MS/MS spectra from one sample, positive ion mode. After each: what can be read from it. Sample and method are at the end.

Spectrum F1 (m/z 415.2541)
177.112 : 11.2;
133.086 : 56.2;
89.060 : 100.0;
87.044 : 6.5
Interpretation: Assigned ions: 133.086 C6H13O3+, 89.060 C4H9O2+. Best structure, with high confidence: Nonaethylene glycol, OCCOCCOCCOCCOCCOCCOCCOCCOCCO (C18H38O10, [M+H]+). Confidence 0.91. RT = 3.8 min.
Structure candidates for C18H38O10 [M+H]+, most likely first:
  Nonaethylene glycol, OCCOCCOCCOCCOCCOCCOCCOCCOCCO, p=91%
  other, p=9%

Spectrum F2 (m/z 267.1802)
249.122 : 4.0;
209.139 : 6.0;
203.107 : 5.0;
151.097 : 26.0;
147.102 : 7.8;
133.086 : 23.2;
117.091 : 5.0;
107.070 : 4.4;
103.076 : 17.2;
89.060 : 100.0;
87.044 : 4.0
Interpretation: Peaks explained: 209.139 C9H21O5+, 151.097 C6H15O4+, 147.102 C7H15O3+, 133.086 C6H13O3+, 103.076 C5H11O2+, 89.060 C4H9O2+. C12H27O6+; most likely C12H26O6 as [M+H]+. No structure assigned. Confidence 0.92. RT = 3.6 min.
Structure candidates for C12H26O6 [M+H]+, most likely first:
  CC(CO)OCC(C)OCCOCCOCCO (in silico), p=8%
  CC(CO)OC(C)COCCOCCOCCO (in silico), p=4%
  CC(O)COC(C)COCCOCCOCCO (in silico), p=3%
  other, p=85%

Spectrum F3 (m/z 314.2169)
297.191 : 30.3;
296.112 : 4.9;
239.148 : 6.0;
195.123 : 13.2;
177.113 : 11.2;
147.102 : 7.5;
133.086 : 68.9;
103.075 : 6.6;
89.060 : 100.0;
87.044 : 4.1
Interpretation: C13H32NO7+; most likely C13H28O7 as [M+NH4]+. No structure assigned. Confidence 0.98. RT = 3.4 min

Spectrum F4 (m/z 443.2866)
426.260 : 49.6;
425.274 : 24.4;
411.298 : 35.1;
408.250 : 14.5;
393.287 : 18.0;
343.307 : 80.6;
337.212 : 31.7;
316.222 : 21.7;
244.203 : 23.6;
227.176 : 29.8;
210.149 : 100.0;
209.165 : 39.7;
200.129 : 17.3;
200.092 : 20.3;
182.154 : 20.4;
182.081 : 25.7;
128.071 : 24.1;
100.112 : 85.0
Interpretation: C21H39N4O6+; most likely C21H38N4O6 as [M+H]+. No structure assigned. Confidence 0.85. RT = 3.6 min

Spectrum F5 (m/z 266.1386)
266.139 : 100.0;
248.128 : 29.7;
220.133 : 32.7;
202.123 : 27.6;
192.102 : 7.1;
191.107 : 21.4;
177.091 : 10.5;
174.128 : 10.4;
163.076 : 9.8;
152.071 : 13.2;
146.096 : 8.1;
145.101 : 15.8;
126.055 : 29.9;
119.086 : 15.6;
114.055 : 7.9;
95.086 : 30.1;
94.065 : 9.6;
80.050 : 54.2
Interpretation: Ion formula C14H20NO4+; adduct and structure open. Confidence 0.99. RT = 3.7 min

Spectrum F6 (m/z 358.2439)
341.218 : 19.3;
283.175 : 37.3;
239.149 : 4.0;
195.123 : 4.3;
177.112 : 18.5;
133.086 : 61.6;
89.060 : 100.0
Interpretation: C15H36NO8+; most likely C15H32O8 as [M+NH4]+. No structure assigned. Likely class: Organooxygen compounds. Confidence 0.98. RT = 3.6 min.
Structure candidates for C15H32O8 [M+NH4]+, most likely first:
  COCCOCCOCCOCCOCCOCCOCCO, p=30%
  OCCCOCCOCCOCCOCCOCCOCCO, p=19%
  CC(O)COCCOCCOCCOCCOCCOCCO, p=17%
  CC(CO)OCCOCCOCCOCCOCCOCCO (in silico), p=3%
  other, p=31%

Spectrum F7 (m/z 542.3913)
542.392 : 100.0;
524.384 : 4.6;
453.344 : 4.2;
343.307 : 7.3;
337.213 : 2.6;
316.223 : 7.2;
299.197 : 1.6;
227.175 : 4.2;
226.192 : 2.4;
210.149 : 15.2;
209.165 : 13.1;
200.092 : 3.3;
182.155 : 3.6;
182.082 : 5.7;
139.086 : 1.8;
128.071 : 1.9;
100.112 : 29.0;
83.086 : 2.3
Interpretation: C27H52N5O6+; most likely C27H51N5O6 as [M+H]+. No structure assigned. Likely class: Carboxylic acids and derivatives. Confidence 0.97. RT = 3.6 min

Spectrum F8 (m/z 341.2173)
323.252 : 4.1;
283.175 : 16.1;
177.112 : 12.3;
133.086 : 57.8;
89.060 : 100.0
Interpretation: C15H33O8+; most likely C15H32O8 as [M+H]+. No structure assigned. Likely class: Organooxygen compounds. Confidence 0.96. RT = 3.7 min.
Structure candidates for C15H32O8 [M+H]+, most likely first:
  CC(O)COCCOCCOCCOCCOCCOCCO, p=26%
  COCCOCCOCCOCCOCCOCCOCCO, p=21%
  OCCCOCCOCCOCCOCCOCCOCCO, p=10%
  CC(CO)OCCOCCOCCOCCOCCOCCO (in silico), p=8%
  other, p=35%

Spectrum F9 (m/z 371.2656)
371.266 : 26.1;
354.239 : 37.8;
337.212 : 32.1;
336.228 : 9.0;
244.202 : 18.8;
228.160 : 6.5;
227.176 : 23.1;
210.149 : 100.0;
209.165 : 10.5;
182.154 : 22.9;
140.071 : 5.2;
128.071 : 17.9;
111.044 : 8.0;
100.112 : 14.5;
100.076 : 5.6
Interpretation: Fragments: 354.239 C18H32N3O4+, 227.176 C12H23N2O2+, 210.149 C12H20NO2+, 182.154 C11H20NO+. Ion formula C18H35N4O4+; adduct and structure open. Confidence 1.00. RT = 3.3 min

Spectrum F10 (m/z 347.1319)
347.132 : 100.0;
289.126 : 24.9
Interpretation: C13H24NaO9+; most likely C13H24O9 as [M+Na]+. No structure assigned. This ion alone may not settle the call. Confidence 0.91. RT = 3.8 min

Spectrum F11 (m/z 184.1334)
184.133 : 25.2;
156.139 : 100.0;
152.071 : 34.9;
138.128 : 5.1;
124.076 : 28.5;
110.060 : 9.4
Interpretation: Fragment formulas: 156.139 C9H18NO+, 124.076 C7H10NO+. Ion formula C10H18NO2+; adduct and structure open. Confidence 1.00. RT = 3.6 min

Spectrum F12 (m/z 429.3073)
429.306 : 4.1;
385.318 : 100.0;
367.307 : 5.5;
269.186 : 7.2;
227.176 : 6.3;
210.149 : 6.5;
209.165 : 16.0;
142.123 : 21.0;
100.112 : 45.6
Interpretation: C21H41N4O5+; most likely C21H40N4O5 as [M+H]+. No structure assigned. Confidence 0.95. RT = 3.3 min

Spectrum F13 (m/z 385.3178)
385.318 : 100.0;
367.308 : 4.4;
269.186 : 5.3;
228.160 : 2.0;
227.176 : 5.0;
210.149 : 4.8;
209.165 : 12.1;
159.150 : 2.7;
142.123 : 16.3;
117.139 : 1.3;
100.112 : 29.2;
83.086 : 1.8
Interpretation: Fragments: 269.186 C14H25N2O3+, 209.165 C12H21N2O+, 142.123 C8H16NO+, 100.112 C6H14N+. C20H41N4O3+; most likely C20H40N4O3 as [M+H]+. No structure assigned. Likely class: Carboxylic acids and derivatives. Confidence 0.99. RT = 3.4 min.
Structure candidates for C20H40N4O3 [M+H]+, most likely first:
  CC(=O)NCCCCCCNC(=O)CCCCC(=O)NCCCCCCN (in silico), p=19%
  other, p=81%

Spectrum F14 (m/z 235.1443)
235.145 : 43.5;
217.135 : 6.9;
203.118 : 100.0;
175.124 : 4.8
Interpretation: C13H19N2O2+; most likely C13H18N2O2 as [M+H]+. No structure assigned. Confidence 0.74. RT = 3.5 min

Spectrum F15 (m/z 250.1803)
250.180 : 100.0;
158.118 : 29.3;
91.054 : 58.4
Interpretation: C15H24NO2+; most likely C15H24NO2 as [M]+. No structure assigned. Confidence 0.91. RT = 3.5 min.
Structure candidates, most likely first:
  C[N+](C)(CCCCCC(=O)O)Cc1ccccc1 as [M]+ (in silico), p=21%
  8-(benzylamino)octanoic acid, O=C(O)CCCCCCCNCc1ccccc1 as [M+H]+, p=3%
  other, p=76%

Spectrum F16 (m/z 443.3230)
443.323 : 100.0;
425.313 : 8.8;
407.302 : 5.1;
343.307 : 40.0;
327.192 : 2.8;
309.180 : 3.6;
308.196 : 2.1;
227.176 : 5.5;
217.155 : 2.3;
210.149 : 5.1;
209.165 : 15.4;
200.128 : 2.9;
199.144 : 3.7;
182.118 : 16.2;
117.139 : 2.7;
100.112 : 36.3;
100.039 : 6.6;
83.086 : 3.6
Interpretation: C22H43N4O5+; most likely C22H42N4O5 as [M+H]+. No structure assigned. Confidence 0.97. RT = 3.4 min.
Structure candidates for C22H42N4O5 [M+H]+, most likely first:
  NCCCCCCNC(=O)CCCCC(=O)NCCCCCCNC(=O)CCC(=O)O (in silico), p=15%
  other, p=85%

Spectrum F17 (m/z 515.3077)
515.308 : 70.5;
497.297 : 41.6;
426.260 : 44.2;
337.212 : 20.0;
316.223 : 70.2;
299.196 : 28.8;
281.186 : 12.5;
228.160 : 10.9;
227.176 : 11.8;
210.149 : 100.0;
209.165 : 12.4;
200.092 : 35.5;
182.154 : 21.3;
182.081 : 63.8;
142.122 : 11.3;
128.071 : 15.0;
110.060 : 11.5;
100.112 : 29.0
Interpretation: C24H43N4O8+; most likely C24H42N4O8 as [M+H]+. No structure assigned. Confidence 0.95. RT = 3.8 min

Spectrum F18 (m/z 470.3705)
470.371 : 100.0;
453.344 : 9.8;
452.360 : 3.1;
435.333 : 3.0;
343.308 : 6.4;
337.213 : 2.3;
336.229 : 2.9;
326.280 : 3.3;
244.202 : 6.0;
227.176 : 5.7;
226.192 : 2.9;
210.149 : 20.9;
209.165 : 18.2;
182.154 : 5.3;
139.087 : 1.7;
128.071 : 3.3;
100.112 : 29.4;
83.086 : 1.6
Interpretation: C24H48N5O4+; most likely C24H47N5O4 as [M+H]+. No structure assigned. Confidence 0.99. RT = 3.4 min

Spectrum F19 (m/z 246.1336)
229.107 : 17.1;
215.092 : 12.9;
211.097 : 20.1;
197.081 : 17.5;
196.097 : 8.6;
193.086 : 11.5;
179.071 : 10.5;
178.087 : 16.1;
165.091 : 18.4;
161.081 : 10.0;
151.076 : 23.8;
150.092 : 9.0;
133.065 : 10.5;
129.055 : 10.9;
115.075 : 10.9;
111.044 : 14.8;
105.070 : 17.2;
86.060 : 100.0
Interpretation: Fragment formulas: 151.076 C9H11O2+, 86.060 C4H8NO+. C11H20NO5+; most likely C11H19NO5 as [M+H]+. No structure assigned. Confidence 0.97. RT = 3.6 min.
Structure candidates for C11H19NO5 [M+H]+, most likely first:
  O=C(O)CCCCCC(=O)NCCCC(=O)O (in silico), p=16%
  other, p=84%

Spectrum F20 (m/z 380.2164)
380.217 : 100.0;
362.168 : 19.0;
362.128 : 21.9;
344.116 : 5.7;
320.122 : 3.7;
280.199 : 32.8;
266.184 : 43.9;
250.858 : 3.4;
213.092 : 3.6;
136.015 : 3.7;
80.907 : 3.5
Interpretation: Main product ions: 280.199 C13H27N3NaO2+, 266.184 C12H25N3NaO2+, 213.092 C14H13O2+. C17H31N3NaO5+; most likely C17H31N3O5 as [M+Na]+. No structure assigned. Confidence 0.96. RT = 3.6 min

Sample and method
Sample origin: Pseudo-nitzschia multiseries
Mass spectrometer: Q-Exactive
Material: culture dissolved organic matter
Extract: filtered (DOM)
Study: Pseudonitzschia Metabolomes
